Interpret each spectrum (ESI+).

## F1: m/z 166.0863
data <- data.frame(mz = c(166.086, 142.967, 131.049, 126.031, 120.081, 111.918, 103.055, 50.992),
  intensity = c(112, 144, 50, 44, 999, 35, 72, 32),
  ion = c("precursor", NA, "C9H7O+ (H2O + NH3 lost)", NA, "C8H10N+ phenylalanine immonium", NA, "C8H7+ (CH5NO2 lost)", NA))
Result: Best structure, with high confidence: Phenylalanine, NC(Cc1ccccc1)C(=O)O (C9H11NO2, [M+H]+). Estimated probability 0.90. RT = 361 s.
Candidates for C9H11NO2 [M+H]+, with the chance of each: Phenylalanine, NC(Cc1ccccc1)C(=O)O: 90%; other: 10%

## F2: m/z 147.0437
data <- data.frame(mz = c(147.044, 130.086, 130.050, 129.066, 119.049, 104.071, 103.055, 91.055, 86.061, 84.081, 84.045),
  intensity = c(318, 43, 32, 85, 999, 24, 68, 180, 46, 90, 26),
  ion = c("precursor", NA, NA, NA, "C8H7O+ (CO lost)", NA, "C8H7+ (CO2 lost)", "C7H7+ (C2O2 lost)", NA, NA, NA))
Result: Ion formula C9H7O2+; adduct and structure open. Possibly formed in the source. Estimated probability 1.00. RT = 139 s

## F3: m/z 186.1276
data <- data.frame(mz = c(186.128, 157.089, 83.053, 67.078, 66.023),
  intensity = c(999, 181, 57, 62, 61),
  ion = c("precursor", "C11H11N+•", NA, NA, NA))
Result: Likely formula C13H15N ([M+H]+, ion C13H16N+). Estimated probability 0.93. RT = 1013 s.
Candidates for C13H15N [M+H]+, with the chance of each: 5-methyl-2-propylquinoline, CCCc1ccc2c(C)cccc2n1: 30%; 4-methyl-2-propylquinoline, CCCc1cc(C)c2ccccc2n1: 21%; other: 49%

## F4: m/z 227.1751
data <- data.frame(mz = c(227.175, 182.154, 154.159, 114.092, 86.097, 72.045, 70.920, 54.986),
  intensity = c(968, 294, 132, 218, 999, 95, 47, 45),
  ion = c("precursor", "C11H20NO+ (CH3NO lost)", "C10H20N+ (C2H3NO2 lost)", "C6H12NO+", "C5H12N+", "C3H6NO+", NA, NA))
Result: Likely formula C12H22N2O2 ([M+H]+, ion C12H23N2O2+). Estimated probability 0.97. RT = 901 s.
Candidates for C12H22N2O2 [M+H]+, with the chance of each: Cyclo(L-leucyl-leucyl), CC(C)CC1NC(=O)C(CC(C)C)NC1=O: 51%; Cyclo-(Leu-Ile), CCC(C)C1N=C(O)C(CC(C)C)N=C1O: 4%; other: 45%

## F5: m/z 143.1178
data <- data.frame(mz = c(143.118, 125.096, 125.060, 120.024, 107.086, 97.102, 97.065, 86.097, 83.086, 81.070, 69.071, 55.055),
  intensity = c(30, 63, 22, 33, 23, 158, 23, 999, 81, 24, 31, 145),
  ion = c("precursor", NA, NA, NA, NA, NA, NA, "C5H12N+ (C2H3NO lost)", "C6H11+ (CH4N2O lost)", NA, NA, "C4H7+ (C3H8N2O lost)"))
Result: Ion formula C7H15N2O+; adduct and structure open. Possibly formed in the source. Estimated probability 0.99. RT = 280 s

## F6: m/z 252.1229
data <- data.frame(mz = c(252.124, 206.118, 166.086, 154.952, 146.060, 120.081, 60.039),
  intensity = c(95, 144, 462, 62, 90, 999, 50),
  ion = c("precursor", "C12H16NO2+ (CH2O2 lost)", "C9H12NO2+ (C4H6O2 lost)", NA, "C9H8NO+", "C8H10N+", NA))
Result: Likely formula C13H17NO4 ([M+H]+, ion C13H18NO4+). Class: Carboxylic acids and derivatives. Estimated probability 0.99. RT = 636 s

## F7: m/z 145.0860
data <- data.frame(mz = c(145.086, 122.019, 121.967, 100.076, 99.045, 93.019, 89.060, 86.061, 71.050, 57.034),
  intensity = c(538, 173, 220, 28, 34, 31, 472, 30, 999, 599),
  ion = c("precursor", NA, NA, NA, NA, NA, "C4H9O2+ (C3H4O lost)", NA, "C4H7O+ (C3H6O2 lost)", "C3H5O+ (C4H8O2 lost)"))
Result: Ion formula C7H13O3+; adduct and structure open. Estimated probability 1.00. RT = 438 s.
Candidates, with the chance of each: 1-butyrylglycerol, CCCC(=O)OCC(O)CO as [M+H-H2O]+: 30%; [(2R)-oxiran-2-yl]methyl butanoate, CCCC(=O)OCC1CO1 as [M+H]+: 5%; other: 65%

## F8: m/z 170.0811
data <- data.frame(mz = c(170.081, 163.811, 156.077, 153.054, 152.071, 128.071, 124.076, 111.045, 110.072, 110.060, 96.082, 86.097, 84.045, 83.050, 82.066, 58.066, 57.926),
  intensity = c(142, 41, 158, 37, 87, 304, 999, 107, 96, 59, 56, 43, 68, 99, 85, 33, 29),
  ion = c("precursor", NA, NA, NA, "C8H10NO2+ (H2O lost)", "C6H10NO2+ (C2H2O lost)", "C7H10NO+ (CH2O2 lost)", "C6H7O2+ (C2H5NO lost)", NA, "C6H8NO+ (C2H4O2 lost)", "C6H10N+ (C2H2O3 lost)", "C5H12N+ (C3O3 lost)", "C4H6NO+ (C4H6O2 lost)", "C5H7O+ (C3H5NO2 lost)", "C5H8N+ (C3H4O3 lost)", NA, NA))
Result: Likely formula C8H11NO3 ([M+H]+, ion C8H12NO3+). Estimated probability 0.70. RT = 126 s

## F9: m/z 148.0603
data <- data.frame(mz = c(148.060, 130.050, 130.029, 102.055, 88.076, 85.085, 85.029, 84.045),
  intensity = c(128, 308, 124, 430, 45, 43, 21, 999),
  ion = c("precursor", "C5H8NO3+ (H2O lost)", NA, "C4H8NO2+ (CH2O2 lost)", NA, NA, NA, "C4H6NO+ (CH2O2 + H2O lost)"))
Result: Ion formula C5H10NO4+; adduct and structure open. Estimated probability 1.00. RT = 145 s

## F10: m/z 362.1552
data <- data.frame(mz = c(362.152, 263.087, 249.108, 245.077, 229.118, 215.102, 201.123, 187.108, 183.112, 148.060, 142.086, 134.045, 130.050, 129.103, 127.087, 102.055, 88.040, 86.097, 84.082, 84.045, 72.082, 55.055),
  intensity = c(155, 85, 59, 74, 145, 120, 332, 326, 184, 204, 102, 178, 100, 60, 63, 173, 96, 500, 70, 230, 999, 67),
  ion = c(NA, "C9H15N2O7+ (C5H9NO lost)", NA, "C9H13N2O6+", NA, "C9H15N2O4+", "C9H17N2O3+", "C8H15N2O3+", "C9H15N2O2+", "C5H10NO4+", "C7H12NO2+", "C4H8NO4+", "C5H8NO3+", "C6H13N2O+", "C6H11N2O+", "C4H8NO2+", "C3H6NO2+", "C5H12N+", "C5H10N+", "C4H6NO+", "C4H10N+", "C4H7+"))
Result: Likely formula C14H23N3O8 ([M+H]+, ion C14H24N3O8+). Estimated probability 0.95. RT = 137 s.
Candidates for C14H23N3O8 [M+H]+, with the chance of each: Leu-Asp-Asp, CC(C)CC(N)C(=O)NC(CC(=O)O)C(=O)NC(CC(=O)O)C(=O)O: 6%; Ile-Asp-Asp, CCC(C)C(N)C(=O)NC(CC(=O)O)C(=O)NC(CC(=O)O)C(=O)O: 5%; other: 89%

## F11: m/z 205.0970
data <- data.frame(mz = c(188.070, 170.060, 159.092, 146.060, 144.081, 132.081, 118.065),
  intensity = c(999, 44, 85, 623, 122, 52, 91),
  ion = c("C11H10NO2+ (NH3 lost)", "C11H8NO+ (H2O + NH3 lost)", "C10H11N2+ (CH2O2 lost)", "C9H8NO+ (C2H5NO lost)", "C10H10N+ (CH3NO2 lost)", "C9H10N+ (C2H3NO2 lost)", "C8H8N+ (C3H5NO2 lost)"))
Result: Neutral formula C11H12N2O2 ([M+H]+); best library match Tryptophan, SMILES NC(Cc1c[nH]c2ccccc12)C(=O)O. Could also be O=C(O)CNCc1c[nH]c2ccccc12. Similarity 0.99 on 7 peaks. RT = 354 s

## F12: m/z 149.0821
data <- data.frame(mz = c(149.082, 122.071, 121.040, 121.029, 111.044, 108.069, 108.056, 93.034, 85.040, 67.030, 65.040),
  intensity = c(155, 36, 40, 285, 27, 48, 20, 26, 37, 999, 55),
  ion = c("precursor", NA, NA, NA, NA, NA, NA, NA, NA, "C3H3N2+ (C4H6N2 lost)", "C5H5+ (C2H4N4 lost)"))
Result: Ion formula C7H9N4+; adduct and structure open. Estimated probability 0.98. RT = 92 s.
Candidates for C7H8N4 [M+H]+, with the chance of each: (2,6-dimethylpyrimidin-4-yl)cyanamide, Cc1cc(NC#N)nc(C)n1: 35%; 5,7-dimethyl-[1,2,4]triazolo[1,5-a]pyrimidine, Cc1cc(C)n2ncnc2n1: 8%; (4,6-Dimethylpyrimidin-2-yl)cyanamide, Cc1cc(C)nc(NC#N)n1: 6%; other: 51%

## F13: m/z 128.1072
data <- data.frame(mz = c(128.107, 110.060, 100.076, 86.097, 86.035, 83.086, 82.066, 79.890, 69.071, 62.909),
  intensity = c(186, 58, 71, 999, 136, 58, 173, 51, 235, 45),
  ion = c("precursor", NA, "C5H10NO+ (C2H4 lost)", "C5H12N+ (C2H2O lost)", NA, "C6H11+ (CH3NO lost)", "C5H8N+ (C2H6O lost)", NA, "C5H9+ (C2H5NO lost)", NA))
Result: Ion formula C7H14NO+; adduct and structure open. Estimated probability 0.96. RT = 555 s.
Candidates for C7H13NO [M+H]+, with the chance of each: N-[(E)-pent-1-enyl]acetamide, CCCC=CNC(C)=O: 6%; 1-acetylpiperidine, CC(=O)N1CCCCC1: 6%; 3-imino-5-methylhexan-2-one, CC(=O)C(=N)CC(C)C: 4%; other: 84%

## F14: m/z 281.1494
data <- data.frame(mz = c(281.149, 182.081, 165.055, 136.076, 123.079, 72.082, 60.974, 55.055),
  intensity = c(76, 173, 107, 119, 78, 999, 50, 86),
  ion = c("precursor", "C9H12NO3+ (C5H9NO lost)", "C9H9O3+", "C8H10NO+ tyrosine immonium", NA, "C4H10N+ valine immonium", NA, "C4H7+"))
Result: C14H20N2O4, seen as [M+H]+. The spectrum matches Val-Tyr, CC(C)C(N)C(=O)NC(Cc1ccc(O)cc1)C(=O)O (MSI level 2). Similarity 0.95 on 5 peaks. RT = 260 s

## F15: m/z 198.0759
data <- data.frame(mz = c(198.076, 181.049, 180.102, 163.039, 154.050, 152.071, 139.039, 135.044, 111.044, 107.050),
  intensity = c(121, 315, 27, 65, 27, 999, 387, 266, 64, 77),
  ion = c("precursor", "C9H9O4+ (NH3 lost)", NA, "C9H7O3+ (H2O + NH3 lost)", NA, "C8H10NO2+ (CH2O2 lost)", "C7H7O3+ (C2H5NO lost)", "C8H7O2+ (CH5NO2 lost)", "C6H7O2+ (C3H5NO2 lost)", "C7H7O+ (C2H5NO3 lost)"))
Result: C9H11NO4, seen as [M+H]+. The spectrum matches dopa, C(c1ccc(O)c(O)c1)C(N)C(=O)O (MSI level 2). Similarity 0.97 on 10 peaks. RT = 132 s

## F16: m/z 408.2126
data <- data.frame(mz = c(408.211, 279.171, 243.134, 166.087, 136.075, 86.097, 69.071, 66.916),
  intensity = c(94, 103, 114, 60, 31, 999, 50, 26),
  ion = c("precursor", "C15H23N2O3+", "C11H19N2O4+", "C9H12NO2+", NA, "C5H12N+", "C5H9+", NA))
Result: Likely formula C20H29N3O6 ([M+H]+, ion C20H30N3O6+). Class: Carboxylic acids and derivatives. Estimated probability 0.99. RT = 701 s.
Candidates for C20H29N3O6 [M+H]+, with the chance of each: CC(C)CC(NC(=O)CCC(N)C(=O)O)C(=O)NC(Cc1ccccc1)C(=O)O (in silico): 20%; CCC(C)C(NC(=O)CCC(N)C(=O)O)C(=O)NC(Cc1ccccc1)C(=O)O: 12%; other: 68%

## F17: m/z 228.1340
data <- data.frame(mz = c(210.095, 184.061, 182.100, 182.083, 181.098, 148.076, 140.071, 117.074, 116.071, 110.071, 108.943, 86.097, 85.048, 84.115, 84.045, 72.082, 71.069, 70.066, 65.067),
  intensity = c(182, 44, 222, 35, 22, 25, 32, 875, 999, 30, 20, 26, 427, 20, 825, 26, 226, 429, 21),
  ion = c(NA, NA, NA, NA, NA, NA, NA, NA, "C5H10NO2+", NA, NA, NA, NA, NA, "C4H6NO+", NA, NA, "C4H8N+", NA))
Result: Ion formula C10H18N3O3+; adduct and structure open. Another ion of the same compound would help confirm this. Estimated probability 0.96. RT = 135 s

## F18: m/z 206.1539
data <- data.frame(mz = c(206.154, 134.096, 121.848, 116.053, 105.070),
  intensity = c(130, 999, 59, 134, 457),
  ion = c("precursor", "C9H12N+ (C4H8O lost)", NA, NA, "C8H9+"))
Result: Likely formula C13H19NO ([M+H]+, ion C13H20NO+). Class: Benzene and substituted derivatives. Estimated probability 0.98. RT = 585 s.
Candidates for C13H19NO [M+H]+, with the chance of each: 1-(2-phenylethylamino)pentan-3-one, CCC(=O)CCNCCc1ccccc1: 11%; other: 89%

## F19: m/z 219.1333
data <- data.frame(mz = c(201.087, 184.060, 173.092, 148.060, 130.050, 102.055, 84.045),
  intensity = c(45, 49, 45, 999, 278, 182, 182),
  ion = c(NA, NA, "C7H13N2O3+ (C2H6O lost)", "C5H10NO4+ (C4H9N lost)", "C5H8NO3+ (C4H11NO lost)", "C4H8NO2+", "C4H6NO+"))
Result: Likely formula C9H18N2O4 ([M+H]+, ion C9H19N2O4+). Class: Carboxylic acids and derivatives. Estimated probability 0.94. RT = 115 s

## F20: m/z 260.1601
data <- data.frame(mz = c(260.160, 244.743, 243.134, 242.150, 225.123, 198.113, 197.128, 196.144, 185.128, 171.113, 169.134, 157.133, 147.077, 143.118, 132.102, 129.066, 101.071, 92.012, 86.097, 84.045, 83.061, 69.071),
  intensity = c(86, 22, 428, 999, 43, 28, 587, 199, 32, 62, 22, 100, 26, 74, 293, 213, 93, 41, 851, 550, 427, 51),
  ion = c("precursor", NA, NA, "C11H20N3O3+ (H2O lost)", NA, NA, "C10H17N2O2+ (CH5NO2 lost)", "C10H18N3O+ (CH2O2 + H2O lost)", NA, "C8H15N2O2+ (C3H7NO2 lost)", NA, "C8H17N2O+", NA, "C7H15N2O+", "C6H14NO2+", "C5H9N2O2+", "C4H9N2O+", NA, "C5H12N+", "C4H6NO+", "C4H7N2+", "C5H9+"))
Result: Likely formula C11H21N3O4 ([M+H]+, ion C11H22N3O4+). Estimated probability 0.99. RT = 249 s.
Candidates for C11H21N3O4 [M+H]+, with the chance of each: Gln-Ile, CCC(C)C(NC(=O)C(N)CCC(N)=O)C(=O)O: 10%; Gln-Leu, CC(C)CC(NC(=O)C(N)CCC(N)=O)C(=O)O: 6%; other: 84%

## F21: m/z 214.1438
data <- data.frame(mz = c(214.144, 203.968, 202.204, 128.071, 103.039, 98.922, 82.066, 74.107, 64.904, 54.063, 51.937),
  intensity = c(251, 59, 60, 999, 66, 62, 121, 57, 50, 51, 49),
  ion = c("precursor", NA, NA, "C6H10NO2+ (C5H10O lost)", "C4H7O3+", NA, "C5H8N+", NA, NA, NA, NA))
Result: Ion formula C11H20NO3+; adduct and structure open. Estimated probability 0.94. RT = 303 s

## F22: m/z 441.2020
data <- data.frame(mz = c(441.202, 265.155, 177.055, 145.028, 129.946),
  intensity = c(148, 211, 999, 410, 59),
  ion = c("precursor", "C14H21N2O3+", "C10H9O3+ feruloyl acylium", "C9H5O2+", NA))
Result: Best structure, with high confidence: Diferuloyl putrescine, COc1cc(C=CC(=O)NCCCCNC(=O)C=Cc2ccc(O)c(OC)c2)ccc1O (C24H28N2O6, [M+H]+). Estimated probability 0.94. RT = 939 s.
Candidates for C24H28N2O6 [M+H]+, with the chance of each: Diferuloyl putrescine, COc1cc(C=CC(=O)NCCCCNC(=O)C=Cc2ccc(O)c(OC)c2)ccc1O: 94%; other: 6%

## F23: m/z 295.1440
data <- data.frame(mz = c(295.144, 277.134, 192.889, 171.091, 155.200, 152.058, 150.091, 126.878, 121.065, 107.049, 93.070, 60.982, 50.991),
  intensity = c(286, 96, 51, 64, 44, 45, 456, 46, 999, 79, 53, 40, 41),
  ion = c("precursor", "C18H17N2O+ (H2O lost)", NA, "C11H11N2+", NA, NA, "C9H12NO+", NA, "C8H9O+", "C7H7O+", "C7H9+", NA, NA))
Result: Likely formula C18H18N2O2 ([M+H]+, ion C18H19N2O2+). Estimated probability 0.89. RT = 685 s.
Candidates for C18H18N2O2 [M+H]+, with the chance of each: O=C(CNCCc1ccc(O)cc1)c1c[nH]c2ccccc12 (in silico): 22%; other: 78%

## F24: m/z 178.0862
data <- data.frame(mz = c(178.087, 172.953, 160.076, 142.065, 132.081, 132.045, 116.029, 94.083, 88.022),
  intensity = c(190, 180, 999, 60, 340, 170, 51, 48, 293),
  ion = c("precursor", NA, "C10H10NO+ (H2O lost)", "C10H8N+ (2 H2O lost)", "C9H10N+ (CH2O2 lost)", "C8H6NO+ (C2H6O lost)", NA, NA, NA))
Result: Likely formula C10H11NO2 ([M+H]+, ion C10H12NO2+). Estimated probability 0.87. RT = 511 s.
Candidates for C10H11NO2 [M+H]+, with the chance of each: 3-(2-hydroxyethyl)-1,3-dihydroindol-2-one, O=C1Nc2ccccc2C1CCO: 6%; 3-hydroxy-1,3,4,5-tetrahydro-1-benzazepin-2-one, O=C1Nc2ccccc2CCC1O: 6%; 3a-Hydroxyfuroindoline, OC12CCOC1Nc1ccccc12: 4%; CC1c2ccccc2NC(=O)C1O (in silico): 3%; other: 81%

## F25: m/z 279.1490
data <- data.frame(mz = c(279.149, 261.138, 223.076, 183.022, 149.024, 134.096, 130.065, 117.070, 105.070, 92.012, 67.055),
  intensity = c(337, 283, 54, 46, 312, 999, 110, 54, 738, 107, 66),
  ion = c("precursor", NA, NA, NA, NA, "C9H12N+", "C9H8N+", "C9H9+", "C8H9+", NA, "C5H7+"))
Result: Likely formula C18H18N2O ([M+H]+, ion C18H19N2O+). Estimated probability 0.98. RT = 912 s.
Candidates for C18H18N2O [M+H]+, with the chance of each: 1-(1H-indol-3-yl)-2-(2-phenylethylamino)ethanone, O=C(CNCCc1ccccc1)c1c[nH]c2ccccc12: 57%; other: 43%

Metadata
Mass spectrometer: Q Exactive
Material: sewage sludge
Method: iterative inclusion list acquisition
Study: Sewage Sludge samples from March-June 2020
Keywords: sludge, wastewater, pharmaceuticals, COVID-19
